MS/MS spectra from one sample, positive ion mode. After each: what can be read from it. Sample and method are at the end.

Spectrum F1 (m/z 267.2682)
Peak: 81.0702 / 50 = C6H9+
Peak: 83.0855 / 68 = C6H11+
Peak: 85.1007 / 21 = C6H13+
Peak: 95.0854 / 100 = C7H11+
Peak: 96.0889 / 8
Peak: 97.1008 / 65 = C7H13+
Peak: 109.1006 / 57 = C8H13+
Peak: 110.1051 / 7
Peak: 111.1169 / 13 = C8H15+
Peak: 123.1163 / 51 = C9H15+
Peak: 124.1206 / 7
Peak: 137.1326 / 17 = C10H17+
Peak: 151.1490 / 10 = C11H19+
Peak: 165.1639 / 9 = C12H21+
Peak: 179.1812 / 8
Peak: 185.1892 / 7 = C12H25O+
Peak: 249.2591 / 39
Peak: 267.2668 / 41 = C18H35O+ (precursor)
Annotation: The ion is C18H35O+. Confidence 1.00. It comes off at 6.1 min.

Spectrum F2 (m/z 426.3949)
Peak: 79.0532 / 7 = C6H7+
Peak: 85.1040 / 5
Peak: 121.0975 / 4
Peak: 138.1278 / 7 = C9H16N+
Peak: 166.1213 / 7 = C10H16NO+
Peak: 179.1553 / 4
Peak: 184.1332 / 60 = C10H18NO2+
Peak: 185.1343 / 5
Peak: 240.2674 / 9 = C16H34N+
Peak: 242.2822 / 13
Peak: 324.3304 / 4
Peak: 380.3885 / 9 = C25H50NO+
Peak: 381.4020 / 5
Peak: 408.3851 / 100 = C26H50NO2+
Peak: 409.3013 / 5
Peak: 409.3883 / 21
Peak: 410.3932 / 7
Peak: 426.3986 / 17 = C26H52NO3+ (precursor)
Annotation: C26H52NO3+; most likely C26H51NO3 as [M+H]+. No structure assigned. Likely class: Fatty Acyls. Confidence 0.95. It comes off at 6.7 min.
Candidates for C26H51NO3 [M+H]+, with the chance of each: CCCCCCCCCCCCCCCCNC(=O)CCCCCCCCC(=O)O (in silico) (18%); none of these (82%)

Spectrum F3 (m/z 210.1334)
Peak: 85.0643 / 9 = C5H9O+
Peak: 87.0452 / 51
Peak: 99.0444 / 10 = C5H7O2+
Peak: 103.0743 / 17 = C5H11O2+
Peak: 105.0572 / 9
Peak: 107.0699 / 65 = C4H11O3+
Peak: 116.0031 / 7
Peak: 131.0669 / 38
Peak: 133.0355 / 8
Peak: 147.0472 / 9
Peak: 151.1125 / 8
Peak: 163.0225 / 12
Peak: 175.0952 / 100 = C8H15O4+
Peak: 176.1021 / 9
Peak: 189.1339 / 11
Peak: 193.1095 / 21
Peak: 195.1233 / 21
Peak: 210.1327 / 9 = C8H20NO5+ (precursor)
Annotation: The ion is C8H20NO5+. Confidence 0.93. It comes off at 1.3 min.

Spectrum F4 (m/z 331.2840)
Peak: 77.0042 / 11
Peak: 81.0692 / 38 = C6H9+
Peak: 83.0848 / 27 = C6H11+
Peak: 85.1005 / 23 = C6H13+
Peak: 95.0141 / 19
Peak: 95.0848 / 24 = C7H11+
Peak: 109.0665 / 8
Peak: 109.1031 / 13
Peak: 112.1237 / 13
Peak: 125.1320 / 12 = C9H17+
Peak: 137.1331 / 13 = C10H17+
Peak: 165.1605 / 11
Peak: 227.2055 / 34
Peak: 239.2382 / 54 = C16H31O+
Peak: 240.2416 / 17
Peak: 257.2515 / 13
Peak: 313.2728 / 100 = C19H37O3+
Peak: 314.2782 / 38
Annotation: The ion is C19H39O4+. Confidence 1.00. It comes off at 4.4 min.

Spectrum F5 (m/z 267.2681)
Peak: 81.0691 / 25 = C6H9+
Peak: 83.0851 / 65 = C6H11+
Peak: 85.0272 / 15
Peak: 93.0700 / 16 = C7H9+
Peak: 95.0849 / 100 = C7H11+
Peak: 97.0999 / 20
Peak: 109.1006 / 63 = C8H13+
Peak: 110.1034 / 15
Peak: 111.1160 / 28 = C8H15+
Peak: 123.1168 / 57 = C9H15+
Peak: 125.1348 / 18
Peak: 137.1319 / 16 = C10H17+
Peak: 138.1379 / 24
Peak: 155.1436 / 16 = C10H19O+
Peak: 165.0424 / 19
Peak: 249.2635 / 34
Peak: 251.1908 / 22
Peak: 267.2664 / 54 = C18H35O+ (precursor)
Annotation: The ion is C18H35O+. Confidence 1.00. It comes off at 4.3 min.

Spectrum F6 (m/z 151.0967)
Peak: 87.0435 / 10 = C4H7O2+
Peak: 89.0597 / 100 = C4H9O2+
Peak: 90.9029 / 9
Peak: 108.9128 / 10
Peak: 111.0649 / 9
Peak: 124.0425 / 15
Peak: 132.1003 / 4
Peak: 133.0836 / 19
Peak: 133.9272 / 9
Peak: 151.0983 / 24
Annotation: C6H15O4+; most likely C6H14O4 as [M+H]+. No structure assigned. Likely class: Organooxygen compounds. Confidence 0.99. It comes off at 11.5 min.
Candidates for C6H14O4 [M+H]+, with the chance of each: Triethylene glycol, OCCOCCOCCO (46%); 1,2-bis(methoxymethoxy)ethane, COCOCCOCOC (3%); none of these (51%)

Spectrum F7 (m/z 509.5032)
Peak: 94.1092 / 5
Peak: 155.0833 / 8
Peak: 225.2298 / 5
Peak: 226.2130 / 15
Peak: 243.2348 / 8
Peak: 253.2611 / 28
Peak: 254.2486 / 81 = C16H32NO+
Peak: 255.2525 / 26
Peak: 268.2619 / 6 = C17H34NO+
Peak: 271.2732 / 48 = C16H35N2O+
Peak: 272.2771 / 8
Peak: 281.2943 / 28 = C18H37N2+
Peak: 282.2795 / 100 = C18H36NO+
Peak: 283.2829 / 17
Peak: 299.3054 / 27 = C18H39N2O+
Peak: 327.3323 / 7
Peak: 507.4557 / 8
Peak: 509.5031 / 78 = C32H65N2O2+ (precursor)
Annotation: C32H65N2O2+; most likely C32H64N2O2 as [M+H]+. No structure assigned. Likely class: Fatty Acyls. Confidence 0.92. It comes off at 8.8 min.
Candidates for C32H64N2O2 [M+H]+, with the chance of each: N-[2-(tetradecanoylamino)ethyl]hexadecanamide, CCCCCCCCCCCCCCCC(=O)NCCNC(=O)CCCCCCCCCCCCC (50%); none of these (50%)

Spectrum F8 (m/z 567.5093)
Peak: 81.0707 / 12 = C6H9+
Peak: 83.0870 / 10
Peak: 233.2263 / 13 = C17H29+
Peak: 251.2362 / 23 = C17H31O+
Peak: 280.2602 / 38
Peak: 281.2939 / 11 = C18H37N2+
Peak: 282.2799 / 40 = C18H36NO+
Peak: 299.3056 / 19 = C18H39N2O+
Peak: 308.2595 / 100 = C19H34NO2+
Peak: 309.2645 / 19
Peak: 310.3115 / 30 = C20H40NO+
Peak: 311.3160 / 19
Peak: 325.2861 / 55 = C19H37N2O2+
Peak: 326.2705 / 17 = C19H36NO3+
Peak: 327.3401 / 9
Peak: 343.2897 / 10
Peak: 344.3040 / 11
Peak: 565.5705 / 27
Annotation: C34H67N2O4+; most likely C34H66N2O4 as [M+H]+. No structure assigned. Confidence 0.96. It comes off at 8.6 min.

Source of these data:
Instrument: maXis
Run type: blank
Title: AMG 500 09202016
MassIVE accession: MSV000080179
